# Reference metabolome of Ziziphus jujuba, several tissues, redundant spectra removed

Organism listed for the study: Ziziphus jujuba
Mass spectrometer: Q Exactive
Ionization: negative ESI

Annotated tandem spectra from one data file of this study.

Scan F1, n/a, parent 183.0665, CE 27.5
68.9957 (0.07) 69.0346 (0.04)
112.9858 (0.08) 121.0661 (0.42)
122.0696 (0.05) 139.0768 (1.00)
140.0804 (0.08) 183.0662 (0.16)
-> Likely formula C9H12O4 ([M-H]-, ion C9H11O4-). Confidence 0.98.
Peaks:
- 183.0662 precursor
- 139.0768 C8H11O2- (loss of CO2)
- 121.0661 C8H9O- (loss of CH2O3)
- 69.0346 C4H5O-

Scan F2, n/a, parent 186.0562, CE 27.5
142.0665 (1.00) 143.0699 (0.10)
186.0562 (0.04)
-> Likely formula C11H9NO2 ([M-H]-, ion C11H8NO2-). Likely class: Indoles and derivatives. Confidence 0.98.
Peaks:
- 186.0562 precursor
- 142.0665 C10H8N- (loss of CO2)
Candidates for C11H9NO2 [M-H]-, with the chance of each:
- Indoleacrylic acid, O=C(O)C=Cc1c[nH]c2ccccc12, p=41%
- 1-methyl-1,4-dihydrofuro[3,4-b]indol-3-one, CC1OC(=O)c2[nH]c3ccccc3c21, p=4%
- not listed, p=55%

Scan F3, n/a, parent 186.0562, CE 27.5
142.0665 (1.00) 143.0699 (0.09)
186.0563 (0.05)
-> Likely formula C11H9NO2 ([M-H]-, ion C11H8NO2-). Likely class: Indoles and derivatives. Confidence 0.98.
Peaks:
- 186.0563 precursor
- 142.0665 C10H8N- (loss of CO2)
Candidates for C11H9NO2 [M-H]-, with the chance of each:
- Indoleacrylic acid, O=C(O)C=Cc1c[nH]c2ccccc12, p=41%
- 1-methyl-1,4-dihydrofuro[3,4-b]indol-3-one, CC1OC(=O)c2[nH]c3ccccc3c21, p=4%
- not listed, p=55%

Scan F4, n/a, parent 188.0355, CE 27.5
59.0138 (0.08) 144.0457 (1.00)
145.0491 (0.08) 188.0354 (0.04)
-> Likely formula C10H7NO3 ([M-H]-, ion C10H6NO3-). Confidence 0.97.
Peaks:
- 188.0354 precursor
- 144.0457 C9H6NO- (loss of CO2)
Candidates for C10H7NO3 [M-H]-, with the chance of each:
- Kynurenic acid, O=C(O)c1cc(=O)c2ccccc2[nH]1, p=16%
- 4-oxo-1H-quinoline-3-carboxylic acid, O=C(O)c1cnc2ccccc2c1O, p=4%
- not listed, p=80%

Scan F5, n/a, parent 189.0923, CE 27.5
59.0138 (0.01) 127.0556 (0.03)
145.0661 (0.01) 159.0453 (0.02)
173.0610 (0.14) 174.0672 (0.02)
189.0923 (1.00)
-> Likely formula C12H14O2 ([M-H]-, ion C12H13O2-). Confidence 0.94.
Peaks:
- 189.0923 precursor
- 173.0610 C11H9O2- (loss of CH4)
- 159.0453 C10H7O2- (loss of C2H6)
- 145.0661 C10H9O- (loss of C2H4O)
- 127.0556 C10H7- (loss of C2H6O2)
- 59.0138 C2H3O2-
Candidates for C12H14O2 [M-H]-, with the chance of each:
- 8-hydroxy-4,4-dimethyl-2,3-dihydronaphthalen-1-one, CC1(C)CCC(=O)c2c(O)cccc21, p=13%
- 7-hydroxy-4,4-dimethyl-2,3-dihydronaphthalen-1-one, CC1(C)CCC(=O)c2cc(O)ccc21, p=12%
- 6-hydroxy-4,4-dimethyl-2,3-dihydronaphthalen-1-one, CC1(C)CCC(=O)c2ccc(O)cc21, p=4%
- not listed, p=71%

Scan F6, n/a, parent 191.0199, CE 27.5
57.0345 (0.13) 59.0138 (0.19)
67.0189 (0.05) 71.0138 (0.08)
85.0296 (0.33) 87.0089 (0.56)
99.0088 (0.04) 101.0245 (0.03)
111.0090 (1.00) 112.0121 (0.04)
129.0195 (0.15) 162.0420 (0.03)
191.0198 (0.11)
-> Likely formula C6H8O7 ([M-H]-, ion C6H7O7-). Confidence 0.98.
Peaks:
- 191.0198 precursor
- 129.0195 C5H5O4- (loss of CH2O3)
- 111.0090 C5H3O3- (loss of CH4O4)
- 87.0089 C3H3O3-
- 85.0296 C4H5O2-
- 71.0138 C3H3O2-
- 67.0189 C4H3O-
- 59.0138 C2H3O2-
- 57.0345 C3H5O-
Candidates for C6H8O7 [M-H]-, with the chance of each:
- Citric acid, O=C(O)CC(O)(CC(=O)O)C(=O)O, p=44%
- Isocitric acid, O=C(O)CC(C(=O)O)C(O)C(=O)O, p=8%
- 2,3,4,5-tetrahydroxy-6-oxohex-2-enoic acid, O=CC(O)C(O)C(O)=C(O)C(=O)O, p=7%
- not listed, p=41%

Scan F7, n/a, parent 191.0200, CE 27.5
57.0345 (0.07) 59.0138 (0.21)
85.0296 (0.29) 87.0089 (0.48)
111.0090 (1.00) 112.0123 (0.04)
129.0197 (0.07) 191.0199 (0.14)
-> Citric acid, C6H8O7, [M-H]-, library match (level 2). SMILES O=C(O)CC(O)(CC(=O)O)C(=O)O No standard was run, so an isomer is possible. Class: Carboxylic acids and derivatives.
Peaks:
- 191.0199 precursor
- 129.0197 C5H5O4- (loss of CH2O3)
- 111.0090 C5H3O3- (loss of CH4O4)
- 87.0089 C3H3O3-
- 85.0296 C4H5O2-
- 57.0345 C3H5O-

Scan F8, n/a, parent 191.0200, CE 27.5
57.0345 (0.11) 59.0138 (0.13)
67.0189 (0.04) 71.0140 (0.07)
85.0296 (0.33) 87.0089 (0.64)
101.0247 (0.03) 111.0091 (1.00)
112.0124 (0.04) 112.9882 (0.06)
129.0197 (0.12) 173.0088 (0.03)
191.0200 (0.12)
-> Likely formula C6H8O7 ([M-H]-, ion C6H7O7-). Confidence 0.98.
Peaks:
- 191.0200 precursor
- 129.0197 C5H5O4- (loss of CH2O3)
- 112.9882 C4HO4- (loss of C2H6O3)
- 111.0091 C5H3O3- (loss of CH4O4)
- 87.0089 C3H3O3-
- 85.0296 C4H5O2-
- 71.0140 C3H3O2-
- 67.0189 C4H3O-
- 59.0138 C2H3O2-
- 57.0345 C3H5O-
Candidates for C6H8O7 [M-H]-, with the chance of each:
- Citric acid, O=C(O)CC(O)(CC(=O)O)C(=O)O, p=44%
- Isocitric acid, O=C(O)CC(C(=O)O)C(O)C(=O)O, p=8%
- 2,3,4,5-tetrahydroxy-6-oxohex-2-enoic acid, O=CC(O)C(O)C(O)=C(O)C(=O)O, p=7%
- not listed, p=41%

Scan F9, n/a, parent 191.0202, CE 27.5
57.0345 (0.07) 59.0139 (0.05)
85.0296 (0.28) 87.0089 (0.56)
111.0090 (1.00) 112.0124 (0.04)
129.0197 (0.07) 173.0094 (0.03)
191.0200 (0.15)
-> [M-H]-, C6H8O7, O=C(O)CC(O)(CC(=O)O)C(=O)O, Citric acid [level 2]. (Carboxylic acids and derivatives).
Peaks:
- 191.0200 precursor
- 173.0094 C6H5O6- (loss of H2O)
- 129.0197 C5H5O4- (loss of CH2O3)
- 111.0090 C5H3O3- (loss of CH4O4)
- 87.0089 C3H3O3-
- 85.0296 C4H5O2-
- 57.0345 C3H5O-

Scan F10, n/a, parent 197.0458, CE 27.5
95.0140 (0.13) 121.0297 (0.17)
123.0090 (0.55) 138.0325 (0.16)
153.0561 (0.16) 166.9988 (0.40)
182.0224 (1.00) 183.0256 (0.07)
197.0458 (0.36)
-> Level 2: Syringic acid | C9H10O5 | [M-H]- | COc1cc(C(=O)O)cc(OC)c1O.
Peaks:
- 197.0458 precursor
- 182.0224 C8H6O5-•
- 153.0561 C8H9O3- (loss of CO2)
- 138.0325 C7H6O3-•
- 121.0297 C7H5O2- (loss of C2H4O3)
- 95.0140 C5H3O2-

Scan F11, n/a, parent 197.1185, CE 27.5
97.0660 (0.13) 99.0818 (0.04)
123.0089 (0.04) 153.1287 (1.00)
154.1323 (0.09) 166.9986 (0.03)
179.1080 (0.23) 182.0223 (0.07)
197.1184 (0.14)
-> The ion is C11H17O3-. Confidence 1.00.
Peaks:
- 197.1184 precursor
- 179.1080 C11H15O2- (loss of H2O)
- 153.1287 C10H17O- (loss of CO2)
- 97.0660 C6H9O-

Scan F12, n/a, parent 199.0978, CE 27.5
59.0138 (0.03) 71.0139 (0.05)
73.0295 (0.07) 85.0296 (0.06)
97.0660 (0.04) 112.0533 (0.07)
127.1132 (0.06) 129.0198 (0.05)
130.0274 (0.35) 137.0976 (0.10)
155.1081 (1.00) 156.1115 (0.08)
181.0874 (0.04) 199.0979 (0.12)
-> Likely formula C10H16O4 ([M-H]-, ion C10H15O4-). Confidence 0.99.
Peaks:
- 199.0979 precursor
- 181.0874 C10H13O3- (loss of H2O)
- 155.1081 C9H15O2- (loss of CO2)
- 137.0976 C9H13O- (loss of CH2O3)
- 129.0198 C5H5O4- (loss of C5H10)
- 127.1132 C8H15O- (loss of C2O3)
- 97.0660 C6H9O-
- 85.0296 C4H5O2-
- 73.0295 C3H5O2-
- 71.0139 C3H3O2-

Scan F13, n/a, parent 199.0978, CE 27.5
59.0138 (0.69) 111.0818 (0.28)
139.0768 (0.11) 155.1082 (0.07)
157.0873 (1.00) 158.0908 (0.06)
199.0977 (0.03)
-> The ion is C10H15O4-. Confidence 1.00.
Peaks:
- 199.0977 precursor
- 157.0873 C8H13O3- (loss of C2H2O)
- 155.1082 C9H15O2- (loss of CO2)
- 139.0768 C8H11O2- (loss of C2H4O2)
- 111.0818 C7H11O- (loss of C3H4O3)
- 59.0138 C2H3O2-

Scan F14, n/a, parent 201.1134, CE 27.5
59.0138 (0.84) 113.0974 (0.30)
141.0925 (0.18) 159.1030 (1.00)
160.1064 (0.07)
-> The ion is C10H17O4-. Confidence 1.00.
Peaks:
- 159.1030 C8H15O3- (loss of C2H2O)
- 141.0925 C8H13O2- (loss of C2H4O2)
- 113.0974 C7H13O- (loss of C3H4O3)
- 59.0138 C2H3O2-

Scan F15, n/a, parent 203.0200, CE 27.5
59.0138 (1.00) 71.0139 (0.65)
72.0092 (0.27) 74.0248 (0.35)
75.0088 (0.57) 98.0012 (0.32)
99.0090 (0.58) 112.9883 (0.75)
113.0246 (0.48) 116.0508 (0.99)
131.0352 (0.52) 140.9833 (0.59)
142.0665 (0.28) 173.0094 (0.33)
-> Likely formula C7H8O7 ([M-H]-, ion C7H7O7-). Confidence 0.97.
Peaks:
- 173.0094 C6H5O6- (loss of CH2O)
- 131.0352 C5H7O4- (loss of C2O3)
- 113.0246 C5H5O3- (loss of C2H2O4)
- 112.9883 C4HO4- (loss of C3H6O3)
- 99.0090 C4H3O3-
- 98.0012 C4H2O3-•
- 75.0088 C2H3O3-
- 71.0139 C3H3O2-
- 59.0138 C2H3O2-

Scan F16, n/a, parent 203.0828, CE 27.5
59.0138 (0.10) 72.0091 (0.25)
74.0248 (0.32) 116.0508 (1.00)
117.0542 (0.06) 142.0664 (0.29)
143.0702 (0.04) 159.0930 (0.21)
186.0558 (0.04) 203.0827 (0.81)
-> Neutral formula C11H12N2O2 ([M-H]-); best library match Tryptophan, SMILES NC(Cc1c[nH]c2ccccc12)C(=O)O.
Peaks:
- 203.0827 precursor
- 186.0558 C11H8NO2- (loss of NH3)
- 159.0930 C10H11N2- (loss of CO2)
- 142.0664 C10H8N- (loss of CH3NO2)
- 116.0508 C8H6N- from *c1c[nH]c2ccccc12
- 74.0248 C2H4NO2- glycinate
- 72.0091 C2H2NO2-

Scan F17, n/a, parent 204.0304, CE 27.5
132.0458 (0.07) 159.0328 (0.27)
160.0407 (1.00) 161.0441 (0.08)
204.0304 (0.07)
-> Likely formula C10H7NO4 ([M-H]-, ion C10H6NO4-). Confidence 0.98.
Peaks:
- 204.0304 precursor
- 160.0407 C9H6NO2- (loss of CO2)
- 159.0328 C9H5NO2-•
- 132.0458 C8H6NO- (loss of C2O3)

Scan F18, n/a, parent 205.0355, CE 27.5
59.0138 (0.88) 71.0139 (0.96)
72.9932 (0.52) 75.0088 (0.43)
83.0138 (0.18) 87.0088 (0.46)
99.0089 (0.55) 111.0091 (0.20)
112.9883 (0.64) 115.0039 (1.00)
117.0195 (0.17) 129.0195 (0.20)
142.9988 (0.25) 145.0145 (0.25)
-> The ion is C7H9O7-. Confidence 1.00.
Peaks:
- 145.0145 C5H5O5- (loss of C2H4O2)
- 142.9988 C5H3O5- (loss of C2H6O2)
- 129.0195 C5H5O4- (loss of C2H4O3)
- 117.0195 C4H5O4- (loss of C3H4O3)
- 115.0039 C4H3O4- (loss of C3H6O3)
- 112.9883 C4HO4- (loss of C3H8O3)
- 111.0091 C5H3O3- (loss of C2H6O4)
- 99.0089 C4H3O3-
- 87.0088 C3H3O3-
- 83.0138 C4H3O2-
- 75.0088 C2H3O3-
- 72.9932 C2HO3-
- 71.0139 C3H3O2-
- 59.0138 C2H3O2-

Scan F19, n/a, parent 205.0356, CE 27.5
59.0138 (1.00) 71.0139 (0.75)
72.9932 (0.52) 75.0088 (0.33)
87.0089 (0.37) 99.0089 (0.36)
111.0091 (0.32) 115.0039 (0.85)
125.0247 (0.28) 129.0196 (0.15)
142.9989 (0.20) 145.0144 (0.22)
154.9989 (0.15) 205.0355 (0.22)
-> The ion is C7H9O7-. Confidence 1.00.
Peaks:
- 205.0355 precursor
- 145.0144 C5H5O5- (loss of C2H4O2)
- 142.9989 C5H3O5- (loss of C2H6O2)
- 129.0196 C5H5O4- (loss of C2H4O3)
- 125.0247 C6H5O3- (loss of CH4O4)
- 115.0039 C4H3O4- (loss of C3H6O3)
- 111.0091 C5H3O3- (loss of C2H6O4)
- 99.0089 C4H3O3-
- 87.0089 C3H3O3-
- 75.0088 C2H3O3-
- 72.9932 C2HO3-
- 71.0139 C3H3O2-
- 59.0138 C2H3O2-

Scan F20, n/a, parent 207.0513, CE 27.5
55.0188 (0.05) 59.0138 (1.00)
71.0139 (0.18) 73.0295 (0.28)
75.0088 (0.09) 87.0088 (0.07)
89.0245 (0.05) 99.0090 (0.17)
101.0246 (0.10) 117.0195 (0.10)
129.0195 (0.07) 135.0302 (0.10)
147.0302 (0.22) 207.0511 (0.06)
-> The ion is C7H11O7-. Confidence 0.99.
Peaks:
- 207.0511 precursor
- 147.0302 C5H7O5- (loss of C2H4O2)
- 135.0302 C4H7O5- (loss of C3H4O2)
- 129.0195 C5H5O4- (loss of C2H6O3)
- 117.0195 C4H5O4- (loss of C3H6O3)
- 101.0246 C4H5O3-
- 99.0090 C4H3O3-
- 89.0245 C3H5O3-
- 87.0088 C3H3O3-
- 75.0088 C2H3O3-
- 73.0295 C3H5O2-
- 71.0139 C3H3O2-
- 59.0138 C2H3O2-
- 55.0188 C3H3O-

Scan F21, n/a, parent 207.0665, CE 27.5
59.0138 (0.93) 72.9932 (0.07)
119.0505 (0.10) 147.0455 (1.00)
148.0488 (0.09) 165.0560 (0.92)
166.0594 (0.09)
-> The ion is C11H11O4-. Confidence 1.00.
Peaks:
- 165.0560 C9H9O3- (loss of C2H2O)
- 147.0455 C9H7O2- (loss of C2H4O2)
- 119.0505 C8H7O- (loss of C3H4O3)
- 72.9932 C2HO3-
- 59.0138 C2H3O2-

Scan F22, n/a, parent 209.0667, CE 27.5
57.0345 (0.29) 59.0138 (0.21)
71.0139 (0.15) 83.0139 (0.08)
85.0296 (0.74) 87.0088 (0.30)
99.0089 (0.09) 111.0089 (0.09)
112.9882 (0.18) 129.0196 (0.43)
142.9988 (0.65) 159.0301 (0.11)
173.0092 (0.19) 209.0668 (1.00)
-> Likely formula C7H14O7 ([M-H]-, ion C7H13O7-). Confidence 0.95.
Peaks:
- 209.0668 precursor
- 159.0301 C6H7O5- (loss of CH6O2)
- 142.9988 C5H3O5- (loss of C2H10O2)
- 129.0196 C5H5O4- (loss of C2H8O3)
- 112.9882 C4HO4- (loss of C3H12O3)
- 111.0089 C5H3O3- (loss of C2H10O4)
- 99.0089 C4H3O3-
- 87.0088 C3H3O3-
- 85.0296 C4H5O2-
- 83.0139 C4H3O2-
- 71.0139 C3H3O2-
- 59.0138 C2H3O2-
- 57.0345 C3H5O-
Candidates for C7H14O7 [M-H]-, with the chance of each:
- 2,4,5,6-tetrahydroxy-3-methoxyhexanoic acid, COC(C(O)C(=O)O)C(O)C(O)CO (in silico), p=12%
- COC(CO)C(O)C(O)C(O)C(=O)O (in silico), p=3%
- not listed, p=85%

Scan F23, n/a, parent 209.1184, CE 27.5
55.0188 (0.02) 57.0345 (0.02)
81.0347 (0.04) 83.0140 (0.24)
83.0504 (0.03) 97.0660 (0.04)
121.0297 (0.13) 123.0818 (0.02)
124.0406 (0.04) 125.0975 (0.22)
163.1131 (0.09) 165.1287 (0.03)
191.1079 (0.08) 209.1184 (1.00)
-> The ion is C12H17O3-. Confidence 1.00.
Peaks:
- 209.1184 precursor
- 191.1079 C12H15O2- (loss of H2O)
- 165.1287 C11H17O- (loss of CO2)
- 163.1131 C11H15O- (loss of CH2O2)
- 125.0975 C8H13O- (loss of C4H4O2)
- 123.0818 C8H11O- (loss of C4H6O2)
- 121.0297 C7H5O2- (loss of C5H12O)
- 97.0660 C6H9O-
- 83.0504 C5H7O-
- 83.0140 C4H3O2-
- 81.0347 C5H5O-
- 57.0345 C3H5O-
- 55.0188 C3H3O-

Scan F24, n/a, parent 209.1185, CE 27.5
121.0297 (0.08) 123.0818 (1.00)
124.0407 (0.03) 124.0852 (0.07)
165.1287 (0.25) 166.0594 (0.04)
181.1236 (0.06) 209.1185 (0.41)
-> The ion is C12H17O3-. Confidence 1.00.
Peaks:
- 209.1185 precursor
- 181.1236 C11H17O2- (loss of CO)
- 165.1287 C11H17O- (loss of CO2)
- 123.0818 C8H11O- (loss of C4H6O2)
- 121.0297 C7H5O2- (loss of C5H12O)

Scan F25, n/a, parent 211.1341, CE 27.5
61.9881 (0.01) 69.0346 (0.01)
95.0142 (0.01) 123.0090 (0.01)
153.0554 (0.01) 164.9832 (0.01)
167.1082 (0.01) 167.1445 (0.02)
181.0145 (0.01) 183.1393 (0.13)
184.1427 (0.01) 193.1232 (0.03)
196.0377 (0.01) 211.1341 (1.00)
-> The ion is C12H19O3-. Confidence 1.00.
Peaks:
- 211.1341 precursor
- 193.1232 C12H17O2- (loss of H2O)
- 183.1393 C11H19O2- (loss of CO)
- 167.1445 C11H19O- (loss of CO2)
- 167.1082 C10H15O2- (loss of C2H4O)
- 153.0554 C8H9O3- (loss of C4H10)
- 95.0142 C5H3O2-
- 69.0346 C4H5O-

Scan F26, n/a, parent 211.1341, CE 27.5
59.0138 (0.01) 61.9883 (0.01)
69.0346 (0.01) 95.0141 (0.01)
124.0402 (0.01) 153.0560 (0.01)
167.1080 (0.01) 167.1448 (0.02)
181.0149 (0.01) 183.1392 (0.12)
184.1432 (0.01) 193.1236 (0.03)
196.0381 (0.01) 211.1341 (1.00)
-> The ion is C12H19O3-. Likely class: Fatty Acyls. Confidence 1.00.
Peaks:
- 211.1341 precursor
- 193.1236 C12H17O2- (loss of H2O)
- 183.1392 C11H19O2- (loss of CO)
- 167.1448 C11H19O- (loss of CO2)
- 167.1080 C10H15O2- (loss of C2H4O)
- 153.0560 C8H9O3- (loss of C4H10)
- 95.0141 C5H3O2-
- 69.0346 C4H5O-
- 59.0138 C2H3O2-

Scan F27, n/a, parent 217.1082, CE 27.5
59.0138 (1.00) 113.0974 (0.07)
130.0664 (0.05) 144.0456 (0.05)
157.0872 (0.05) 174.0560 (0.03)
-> Likely formula C10H18O5 ([M-H]-, ion C10H17O5-). Confidence 0.97.
Peaks:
- 157.0872 C8H13O3- (loss of C2H4O2)
- 113.0974 C7H13O-
- 59.0138 C2H3O2-

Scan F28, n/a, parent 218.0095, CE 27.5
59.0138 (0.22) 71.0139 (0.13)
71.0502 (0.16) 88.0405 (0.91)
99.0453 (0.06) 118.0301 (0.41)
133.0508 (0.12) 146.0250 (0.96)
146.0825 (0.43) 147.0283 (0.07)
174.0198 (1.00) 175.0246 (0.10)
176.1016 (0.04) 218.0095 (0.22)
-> The ion is C10H4NO5-. Confidence 0.92.
Peaks:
- 218.0095 precursor
- 118.0301 C7H4NO- (loss of C3O4)

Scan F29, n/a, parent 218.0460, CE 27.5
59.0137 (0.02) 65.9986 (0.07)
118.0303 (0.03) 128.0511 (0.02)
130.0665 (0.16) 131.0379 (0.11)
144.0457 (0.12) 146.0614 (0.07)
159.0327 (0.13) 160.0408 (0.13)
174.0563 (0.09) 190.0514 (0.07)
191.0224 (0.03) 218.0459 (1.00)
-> The ion is C11H8NO4-. Confidence 0.99.
Peaks:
- 218.0459 precursor
- 191.0224 C9H5NO4-•
- 190.0514 C10H8NO3- (loss of CO)
- 174.0563 C10H8NO2- (loss of CO2)
- 160.0408 C9H6NO2- (loss of C2H2O2)
- 159.0327 C9H5NO2-•
- 146.0614 C9H8NO- (loss of C2O3)
- 144.0457 C9H6NO- (loss of C2H2O3)
- 131.0379 C8H5NO-•
- 130.0665 C9H8N- (loss of C2O4)
- 128.0511 C9H6N- (loss of C2H2O4)
- 118.0303 C7H4NO-
- 65.9986 C3NO-
- 59.0137 C2H3O2-

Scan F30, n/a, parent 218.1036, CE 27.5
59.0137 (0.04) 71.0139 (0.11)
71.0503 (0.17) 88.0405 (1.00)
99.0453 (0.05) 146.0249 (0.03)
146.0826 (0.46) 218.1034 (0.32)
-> pantothenic acid, C9H17NO5, [M-H]-, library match (level 2). SMILES CC(C)(CO)C(O)C(=O)NCCC(=O)O Isomers are not excluded. Compound class: Organic oxygen compounds / Organooxygen compounds.
Peaks:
- 218.1034 precursor
- 146.0826 C6H12NO3- from *NC(=O)C(O)C(C)(C)CO
- 99.0453 C5H7O2-
- 88.0405 C3H6NO2-
- 71.0503 C4H7O- from *C(C)(C)CO
- 71.0139 C3H3O2-
- 59.0137 C2H3O2- acetate or sugar cross-ring ion

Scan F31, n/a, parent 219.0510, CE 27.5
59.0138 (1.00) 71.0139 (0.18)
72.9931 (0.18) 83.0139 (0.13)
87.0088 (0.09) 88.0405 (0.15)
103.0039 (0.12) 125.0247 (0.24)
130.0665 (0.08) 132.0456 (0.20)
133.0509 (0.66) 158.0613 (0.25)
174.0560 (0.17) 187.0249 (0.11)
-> Likely formula C8H12O7 ([M-H]-, ion C8H11O7-). Confidence 0.96.
Peaks:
- 187.0249 C7H7O6- (loss of CH4O)
- 133.0509 C5H9O4- (loss of C3H2O3)
- 125.0247 C6H5O3- (loss of C2H6O4)
- 103.0039 C3H3O4-
- 87.0088 C3H3O3-
- 83.0139 C4H3O2-
- 72.9931 C2HO3-
- 71.0139 C3H3O2-
- 59.0138 C2H3O2-

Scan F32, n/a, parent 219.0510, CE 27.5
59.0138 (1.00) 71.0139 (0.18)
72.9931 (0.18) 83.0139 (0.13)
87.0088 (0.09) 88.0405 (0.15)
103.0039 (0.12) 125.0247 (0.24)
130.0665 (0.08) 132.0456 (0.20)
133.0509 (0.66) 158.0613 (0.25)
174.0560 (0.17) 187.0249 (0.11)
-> Likely formula C8H12O7 ([M-H]-, ion C8H11O7-). Confidence 0.96.
Peaks:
- 187.0249 C7H7O6- (loss of CH4O)
- 133.0509 C5H9O4- (loss of C3H2O3)
- 125.0247 C6H5O3- (loss of C2H6O4)
- 103.0039 C3H3O4-
- 87.0088 C3H3O3-
- 83.0139 C4H3O2-
- 72.9931 C2HO3-
- 71.0139 C3H3O2-
- 59.0138 C2H3O2-

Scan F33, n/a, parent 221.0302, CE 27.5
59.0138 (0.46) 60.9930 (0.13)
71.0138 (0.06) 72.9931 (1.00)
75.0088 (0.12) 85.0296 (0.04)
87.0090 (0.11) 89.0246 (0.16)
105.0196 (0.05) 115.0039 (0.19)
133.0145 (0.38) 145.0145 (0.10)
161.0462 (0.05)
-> Likely formula C7H10O8 ([M-H]-, ion C7H9O8-). Confidence 0.94.
Peaks:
- 145.0145 C5H5O5- (loss of C2H4O3)
- 133.0145 C4H5O5- (loss of C3H4O3)
- 115.0039 C4H3O4-
- 105.0196 C3H5O4-
- 89.0246 C3H5O3-
- 87.0090 C3H3O3-
- 75.0088 C2H3O3-
- 72.9931 C2HO3-
- 71.0138 C3H3O2-
- 60.9930 CHO3-
- 59.0138 C2H3O2-
